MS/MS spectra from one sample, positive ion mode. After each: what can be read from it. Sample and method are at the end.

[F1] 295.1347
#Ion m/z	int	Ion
93.070	0.125	C7H9+
105.072	0.108	C8H9+
107.050	0.846	C7H7O+
108.082	0.170
121.065	1.000	C8H9O+
125.095	0.068	C8H13O+
133.066	0.127	C9H9O+
137.061	0.078	C8H9O2+
145.066	0.145	C10H9O+
145.103	0.119	C11H13+
147.083	0.107	C10H11O+
148.080	0.069
149.061	0.198	C9H9O2+
150.092	0.070
151.112	0.083
168.103	0.124
171.082	0.093	C12H11O+
173.062	0.113	C11H9O2+
-> The ion is C19H19O3+. Retention time: 4.3 min.

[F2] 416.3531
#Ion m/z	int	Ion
126.127	0.028	C8H16N+
130.065	0.042
145.102	0.033	C11H13+
147.118	0.039	C11H15+
159.119	0.028	C12H15+
161.134	0.246	C12H17+
162.137	0.035
166.089	0.030
216.108	0.029
230.123	0.029
255.212	0.132	C19H27+
256.216	0.041
273.223	0.243	C19H29O+
274.229	0.051
295.146	0.149
398.343	0.177	C27H44NO+
399.347	0.064
416.353	1.000	C27H46NO2+ (precursor)
-> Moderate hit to Tomatidine, CC1CCC2(NC1)OC1CC3C4CCC5CC(O)CCC5(C)C4CCC3(C)C1C2C; C27H45NO2 as [M+H]+. The formula is firmer than the structure. Retention time: 4.3 min.

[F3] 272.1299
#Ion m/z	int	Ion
98.061	0.027	C5H8NO+
115.055	0.248	C9H7+
135.045	0.460	C8H7O2+
136.049	0.028
136.077	0.024	C8H10NO+
137.085	0.028
143.050	0.263	C10H7O+
144.055	0.032
159.046	0.079	C10H7O2+
171.046	0.247	C11H7O2+
172.048	0.023
173.062	0.085	C11H9O2+
201.056	1.000	C12H9O3+
202.060	0.112
272.130	0.137	C16H18NO3+ (precursor)
-> Piperyline, C16H17NO3, [M+H]+, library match (level 2). SMILES c12ccc(C=CC=CC(=O)N3CCCC3)cc1OCO2. Retention time: 4.4 min.

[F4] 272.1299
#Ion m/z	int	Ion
70.066	0.043
88.075	0.083
98.061	0.067	C5H8NO+
102.092	0.032
106.086	0.118
115.055	0.322	C9H7+
135.044	0.579	C8H7O2+
136.051	0.030
137.084	0.033
143.051	0.322	C10H7O+
159.044	0.096	C10H7O2+
171.045	0.219	C11H7O2+
173.062	0.080	C11H9O2+
201.056	1.000	C12H9O3+
202.060	0.130
212.237	0.030
256.267	0.201
272.131	0.165	C16H18NO3+ (precursor)
-> Level 2: Piperyline | C16H17NO3 | [M+H]+ | O=C(C=CC=Cc1ccc2c(c1)OCO2)N1CCCC1. (Organoheterocyclic compounds / Benzodioxoles). Retention time: 4.5 min.

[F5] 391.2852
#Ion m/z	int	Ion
107.086	0.248	C8H11+
119.087	0.220	C9H11+
121.102	0.218	C9H13+
133.102	0.284	C10H13+
145.103	0.322	C11H13+
147.118	0.533	C11H15+
159.119	0.303	C12H15+
161.134	0.533	C12H17+
199.150	0.356	C15H19+
201.165	0.404	C15H21+
213.166	0.316	C16H21+
215.181	0.579	C16H23+
309.259	0.699	C23H33+
327.270	0.809	C23H35O+
337.254	0.517	C24H33O+
355.264	1.000	C24H35O2+
356.268	0.266
373.276	0.252	C24H37O3+
-> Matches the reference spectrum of 12-Ketolithocholic acid. Formula C24H38O4, ion [M+H]+, structure C12(C)C(=O)CC3C(CCC4CC(O)CCC43C)C1CCC2C(C)CCC(=O)O. Retention time: 4.7 min.

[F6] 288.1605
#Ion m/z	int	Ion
86.096	0.023
117.070	0.022	C9H9+
131.049	0.022	C9H7O+
135.045	1.000	C8H7O2+ methylenedioxybenzyl or methoxybenzoyl
136.049	0.088
138.093	0.288	C8H12NO+
152.107	0.046	C9H14NO+
153.117	0.026
161.065	0.021
288.163	0.318	C17H22NO3+ (precursor)
-> Neutral formula C17H21NO3 ([M+H]+); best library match Piperanine, SMILES c1cc(CCC=CC(=O)N2CCCCC2)cc2c1OCO2. Retention time: 4.7 min.

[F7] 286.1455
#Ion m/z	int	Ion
112.076	0.028	C6H10NO+
115.055	0.224	C9H7+
116.058	0.023
135.045	0.347	C8H7O2+
136.049	0.029
143.050	0.267	C10H7O+
144.054	0.028
151.100	0.043
159.045	0.069	C10H7O2+
171.046	0.229	C11H7O2+
172.049	0.026
173.061	0.092	C11H9O2+
201.056	1.000	C12H9O3+
202.060	0.115
286.146	0.128	C17H20NO3+ (precursor)
-> Level 2: Piperine | C17H19NO3 | [M+H]+ | O=C(C=CC=Cc1ccc2c(c1)OCO2)N1CCCCC1. Retention time: 4.7 min.

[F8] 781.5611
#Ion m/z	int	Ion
215.181	0.024
245.155	0.026
309.259	0.478	C23H33+
310.262	0.118
319.243	0.024
327.269	0.033
337.254	0.182	C24H33O+
338.257	0.047
355.265	0.818	C24H35O2+
356.268	0.225
357.272	0.034
373.275	1.000	C24H37O3+
374.278	0.271
375.282	0.034
391.285	0.436	C24H39O4+
392.289	0.122
-> The ion is C48H77O8+. Likely class: Steroids and steroid derivatives. Retention time: 4.8 min.

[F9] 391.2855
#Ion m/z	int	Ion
107.086	0.107	C8H11+
133.102	0.120	C10H13+
145.102	0.608	C11H13+
147.118	0.188	C11H15+
149.134	0.227	C11H17+
159.118	0.153	C12H15+
161.134	0.116	C12H17+
199.150	0.252	C15H19+
201.165	0.188	C15H21+
213.166	0.171	C16H21+
215.181	0.227	C16H23+
227.181	0.109	C17H23+
245.155	0.094	C16H21O2+
309.259	1.000	C23H33+
310.263	0.256
337.254	0.241	C24H33O+
355.265	0.520	C24H35O2+
356.268	0.127
-> C24H38O4, seen as [M+H]+. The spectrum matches 12-Ketolithocholic acid, CC(CCC(=O)O)C1CCC2C3CCC4CC(O)CCC4(C)C3CC(=O)C12C (MSI level 2). Retention time: 4.8 min.

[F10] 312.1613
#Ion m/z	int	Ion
103.054	0.088	C8H7+
112.077	0.082	C6H10NO+
115.055	0.031
131.050	0.247	C9H7O+
138.092	0.069	C8H12NO+
141.071	0.774	C11H9+
142.075	0.091
159.045	0.037
161.061	0.079	C10H9O2+
164.110	0.028
169.066	1.000	C12H9O+
170.070	0.123
197.061	0.281	C13H9O2+
198.065	0.034
199.077	0.227	C13H11O2+
227.072	0.470	C14H11O3+
228.076	0.059
312.161	0.033	C19H22NO3+ (precursor)
-> The ion is C19H22NO3+. Retention time: 5.1 min.

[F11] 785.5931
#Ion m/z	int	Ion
195.140	0.023
215.181	0.026
309.259	0.020
321.260	0.021
337.254	0.029
339.270	0.076	C24H35O+
355.265	0.110	C24H35O2+
356.268	0.035
357.280	1.000	C24H37O2+
358.284	0.270
359.287	0.035
373.275	0.098	C24H37O3+
374.279	0.030
375.290	0.033
391.286	0.031
-> The ion is C48H81O8+. Likely class: Steroids and steroid derivatives. Retention time: 5.1 min.
Chance of each structure for C24H40O4 [2M+H]+: Deoxycholic acid, CC(CCC(=O)O)C1CCC2C3CCC4CC(O)CCC4(C)C3CC(O)C12C 30%; ChenoDeoxyCholic acid, CC(CCC(=O)O)C1CCC2C3C(O)CC4CC(O)CCC4(C)C3CCC12C 13%; Hyodeoxycholic acid, CC(CCC(=O)O)C1CCC2C3CC(O)C4CC(O)CCC4(C)C3CCC12C 5%; CC(CCC(=O)O)C1CCC2C3CCC4CC(O)CCC4(C)C3C(O)CC12C 4%; 1beta,3alpha-Dihydroxy-5beta-cholan-24-oic Acid, CC(CCC(=O)O)C1CCC2C3CCC4CC(O)CC(O)C4(C)C3CCC12C 3%; other 45%

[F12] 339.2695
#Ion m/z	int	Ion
107.086	0.129	C8H11+
119.086	0.155	C9H11+
121.103	0.116	C9H13+
131.088	0.143	C10H11+
135.116	0.109	C10H15+
137.097	0.140	C9H13O+
145.102	0.215	C11H13+
149.132	0.111	C11H17+
159.117	0.162	C12H15+
185.135	0.163	C14H17+
211.150	0.173	C16H19+
213.165	0.215	C16H21+
215.180	0.130	C16H23+
227.178	0.111
321.260	1.000	C24H33+
322.265	0.204
337.252	0.223
339.268	0.502	C24H35O+ (precursor)
-> Tentative composition C24H35O+. Retention time: 5.1 min.

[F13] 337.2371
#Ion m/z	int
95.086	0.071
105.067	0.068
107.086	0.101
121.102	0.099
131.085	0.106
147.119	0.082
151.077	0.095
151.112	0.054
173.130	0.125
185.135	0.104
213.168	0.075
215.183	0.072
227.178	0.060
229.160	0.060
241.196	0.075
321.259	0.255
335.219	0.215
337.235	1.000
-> No annotation. Retention time: 5.2 min.

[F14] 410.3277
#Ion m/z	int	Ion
84.081	0.258
95.086	0.130	C7H11+
121.102	0.203	C9H13+
130.088	0.140
133.102	0.155	C10H13+
135.118	0.166	C10H15+
145.103	0.244	C11H13+
147.116	0.267	C11H15+
149.133	0.302	C11H17+
159.118	0.141	C12H15+
201.165	0.200	C15H21+
215.181	0.230	C16H23+
309.258	0.409	C23H33+
337.254	0.475
355.265	0.773
356.268	0.161
357.280	1.000	C24H37O2+
358.284	0.284
-> The ion is C24H44NO4+. Retention time: 5.2 min.

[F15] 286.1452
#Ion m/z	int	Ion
81.070	0.032
95.087	0.044
112.076	0.050	C6H10NO+
115.055	0.276	C9H7+
116.057	0.047
135.045	0.391	C8H7O2+
136.049	0.025
143.050	0.297	C10H7O+
150.093	0.021	C9H12NO+
151.100	0.057
159.046	0.071	C10H7O2+
171.046	0.280	C11H7O2+
173.061	0.108	C11H9O2+
201.056	1.000	C12H9O3+
202.060	0.098
203.064	0.029
286.145	0.152	C17H20NO3+ (precursor)
-> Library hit: Piperine; C17H19NO3; [M+H]+; O=C(C=CC=Cc1ccc2c(c1)OCO2)N1CCCCC1. Compound class: Alkaloids and derivatives. Retention time: 5.3 min.

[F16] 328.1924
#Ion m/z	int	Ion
103.055	0.294	C8H7+
104.058	0.024
131.050	1.000	C9H7O+
132.053	0.094
135.045	0.033
152.108	0.044	C9H14NO+
161.061	0.233	C10H9O2+
162.065	0.024
167.132	0.060
-> The ion is C20H26NO3+. Likely class: Benzodioxoles. Retention time: 5.3 min.

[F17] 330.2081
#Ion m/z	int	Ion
72.080	0.036
95.086	0.021
98.060	0.073	C5H8NO+
103.055	0.158	C8H7+
131.050	0.564	C9H7O+
132.053	0.053
135.045	1.000	C8H7O2+
136.049	0.073
140.108	0.023
152.108	0.023
161.060	0.143	C10H9O2+
167.132	0.040
208.170	0.036
330.208	0.125	C20H28NO3+ (precursor)
-> The ion is C20H28NO3+. Likely class: Benzodioxoles. Retention time: 5.4 min.

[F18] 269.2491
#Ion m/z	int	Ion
67.054	0.145	C5H7+
69.069	0.117	C5H9+
79.054	0.486	C6H7+
81.070	0.670	C6H9+
83.085	0.112	C6H11+
87.044	0.160	C4H7O2+
91.054	0.185	C7H7+
93.071	0.625	C7H9+
95.086	1.000	C7H11+
97.106	0.074
107.086	0.360	C8H11+
109.101	0.355	C8H13+
121.101	0.663	C9H13+
122.105	0.086
123.117	0.105	C9H15+
135.118	0.426	C10H15+
149.134	0.189
233.230	0.089	C17H29+
-> The ion is C17H33O2+. Retention time: 5.4 min.

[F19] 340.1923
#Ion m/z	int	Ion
84.081	0.072	C5H10N+
95.085	0.044	C7H11+
103.055	0.280	C8H7+
105.070	0.053	C8H9+
112.076	0.720	C6H10NO+
119.086	0.069	C9H11+
121.103	0.053	C9H13+
131.050	1.000	C9H7O+
132.052	0.070
133.102	0.053	C10H13+
138.093	0.156	C8H12NO+
150.093	0.049	C9H12NO+
161.061	0.306	C10H9O2+
164.108	0.287	C10H14NO+
178.124	0.083	C11H16NO+
179.132	0.500
180.135	0.051
340.193	0.203	C21H26NO3+ (precursor)
-> The ion is C21H26NO3+. Likely class: Benzodioxoles. Retention time: 5.5 min.

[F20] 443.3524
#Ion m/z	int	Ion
95.086	0.163	C7H11+
109.101	0.219	C8H13+
121.102	0.204	C9H13+
133.103	0.239	C10H13+
135.119	0.165	C10H15+
147.118	0.176	C11H15+
149.134	0.158	C11H17+
161.134	0.184	C12H17+
163.150	0.219	C12H19+
165.092	0.174
175.150	0.218	C13H19+
177.166	0.200	C13H21+
189.165	0.190	C14H21+
203.181	0.207	C15H23+
231.175	0.227	C16H23O+
249.187	0.216	C16H25O2+
425.342	0.251	C29H45O2+
443.352	1.000	C29H47O3+ (precursor)
-> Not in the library, but it fragments like Soyaspongenol C (CC1(C)C=CC2(C)CCC3(C)C(=CCC4C5(C)CCC(O)C(C)(CO)C5CCC43C)C2C1) offset by +1.9793 = +O -CH2. 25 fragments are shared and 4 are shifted. So [M+H]+ of C29H46O3. The formula is firmer than the structure. Retention time: 5.5 min.

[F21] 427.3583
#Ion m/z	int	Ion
95.087	0.493	C7H11+
109.102	0.654	C8H13+
111.081	0.651	C7H11O+
119.086	0.555	C9H11+
121.102	0.515	C9H13+
133.101	0.579	C10H13+
145.103	0.531	C11H13+
147.119	0.827	C11H15+
149.098	0.869	C10H13O+
149.134	0.494	C11H17+
159.119	0.648	C12H15+
161.134	1.000	C12H17+
175.149	0.949	C13H19+
177.166	0.495	C13H21+
187.149	0.530	C14H19+
189.166	0.886	C14H21+
201.166	0.875	C15H21+
219.176	0.517	C15H23O+
-> The ion is C29H47O2+. Likely class: Prenol lipids. Retention time: 5.6 min.

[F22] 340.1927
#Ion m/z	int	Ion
84.081	0.068	C5H10N+
86.097	0.089	C5H12N+
95.086	0.066	C7H11+
103.055	0.193	C8H7+
112.076	0.586	C6H10NO+
121.103	0.097	C9H13+
131.050	1.000	C9H7O+
132.053	0.094
135.045	0.995	C8H7O2+
138.093	0.222	C8H12NO+
161.061	0.336	C10H9O2+
161.136	0.075
164.109	0.199	C10H14NO+
178.124	0.070	C11H16NO+
179.132	0.385
199.113	0.060	C14H15O+
229.123	0.076	C15H17O2+
340.194	0.158	C21H26NO3+ (precursor)
-> The ion is C21H26NO3+. Likely class: Benzodioxoles. Retention time: 5.6 min.

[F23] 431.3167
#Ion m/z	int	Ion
109.102	0.096	C8H13+
121.102	0.124	C9H13+
133.102	0.125	C10H13+
145.102	0.150	C11H13+
147.118	0.185	C11H15+
157.102	0.263	C12H13+
159.118	0.236	C12H15+
161.133	0.135	C12H17+
173.134	0.110	C13H17+
175.114	0.123	C12H15O+
253.197	0.863	C19H25+
254.200	0.175
255.212	0.427
271.208	1.000	C19H27O+
272.211	0.227
273.223	0.373
413.306	0.246
415.322	0.104
-> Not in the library, but it fragments like diosgenin (CC1CCC2(OC1)OC1CC3C4CC=C5CC(O)CCC5(C)C4CCC3(C)C1C2C) offset by +15.9949 = +O. 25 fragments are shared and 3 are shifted. That gives C27H42O4 ([M+H]+). The formula is firmer than the structure. Retention time: 5.6 min.

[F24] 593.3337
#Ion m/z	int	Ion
180.103	0.343	C10H14NO2+
181.107	0.039
301.156	1.000
302.159	0.195
303.166	0.026
308.128	0.038
-> The ion is C33H45N4O6+. Likely class: Tetrapyrroles and derivatives. Retention time: 5.7 min.

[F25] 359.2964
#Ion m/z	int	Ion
81.069	0.292
93.070	0.364
95.086	0.683	C7H11+
105.070	0.352	C8H9+
107.086	0.626	C8H11+
109.101	1.000	C8H13+
121.102	0.635	C9H13+
133.102	0.610	C10H13+
135.117	0.994	C10H15+
147.118	0.434	C11H15+
149.134	0.828	C11H17+
151.114	0.373	C10H15O+
163.150	0.583	C12H19+
175.150	0.300	C13H19+
187.149	0.266	C14H19+
195.141	0.272	C12H19O2+
263.204	0.281	C17H27O2+
359.296	0.490	C24H39O2+ (precursor)
-> Neutral formula C24H40O3 ([M+H-H2O]+); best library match Lithocholic acid, SMILES CC(CCC(=O)O)C1CCC2C3CCC4CC(O)CCC4(C)C3CCC12C. Class: Lipids and lipid-like molecules / Steroids and steroid derivatives. Retention time: 5.7 min.

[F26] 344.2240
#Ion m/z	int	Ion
84.081	0.022	C5H10N+ tetrahydropyridinium (piperidine type)
86.097	0.053	C5H12N+
112.076	0.116	C6H10NO+
131.050	0.022	C9H7O+
135.045	1.000	C8H7O2+
136.049	0.078
149.062	0.021
154.124	0.033	C9H16NO+
168.139	0.023
222.188	0.062	C14H24NO+
344.224	0.261	C21H30NO3+ (precursor)
-> Piperolein B, C21H29NO3, [M+H]+, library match (level 2). SMILES O=C(CCCCCCC=Cc1ccc2c(c1)OCO2)N1CCCCC1. Retention time: 5.7 min.

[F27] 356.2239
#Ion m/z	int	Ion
81.070	0.038
95.086	0.048	C7H11+
103.055	0.073	C8H7+
105.070	0.035
107.086	0.066	C8H11+
109.102	0.072	C8H13+
121.102	0.059	C9H13+
131.051	0.227	C9H7O+
133.102	0.053	C10H13+
135.045	1.000	C8H7O2+
135.118	0.131	C10H15+
136.048	0.069
149.134	0.059	C11H17+
161.061	0.069	C10H9O2+
163.151	0.044	C12H19+
173.062	0.060	C11H9O2+
185.098	0.046	C13H13O+
356.227	0.037	C22H30NO3+ (precursor)
-> The ion is C22H30NO3+. Retention time: 5.8 min.

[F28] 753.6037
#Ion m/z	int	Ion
135.118	0.075	C10H15+
149.134	0.116	C11H17+
163.150	0.097	C12H19+
177.166	0.075	C13H21+
181.124	0.048	C11H17O2+
191.181	0.038
195.140	0.108	C12H19O2+
209.156	0.069	C13H21O2+
223.171	0.045	C14H23O2+
245.228	0.046	C18H29+
249.187	0.087	C16H25O2+
263.202	0.083	C17H27O2+
323.275	0.109	C24H35+
341.286	0.161	C24H37O+
342.288	0.041
359.296	1.000	C24H39O2+
360.299	0.291
361.302	0.040
-> The ion is C48H81O6+. Likely class: Steroids and steroid derivatives. Retention time: 5.8 min.

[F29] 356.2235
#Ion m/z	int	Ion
81.069	0.168	C6H9+
93.070	0.138	C7H9+
95.086	0.377	C7H11+
107.086	0.284	C8H11+
109.102	0.317	C8H13+
119.086	0.141	C9H11+
121.102	0.376	C9H13+
131.050	0.184	C9H7O+
133.103	0.173	C10H13+
135.045	1.000	C8H7O2+
135.118	0.676	C10H15+
136.048	0.112
147.118	0.189	C11H15+
149.134	0.517	C11H17+
163.149	0.249	C12H19+
177.128	0.115	C12H17O+
189.166	0.169	C14H21+
195.140	0.164	C12H19O2+
-> The ion is C22H30NO3+. Likely class: Benzodioxoles. Retention time: 5.8 min.

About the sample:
Sample origin: Homo sapiens
Mass spectrometer: maXis
Sample: method: positive polarity, maXis Q-TOF; material: homogenized human fecal material
Study: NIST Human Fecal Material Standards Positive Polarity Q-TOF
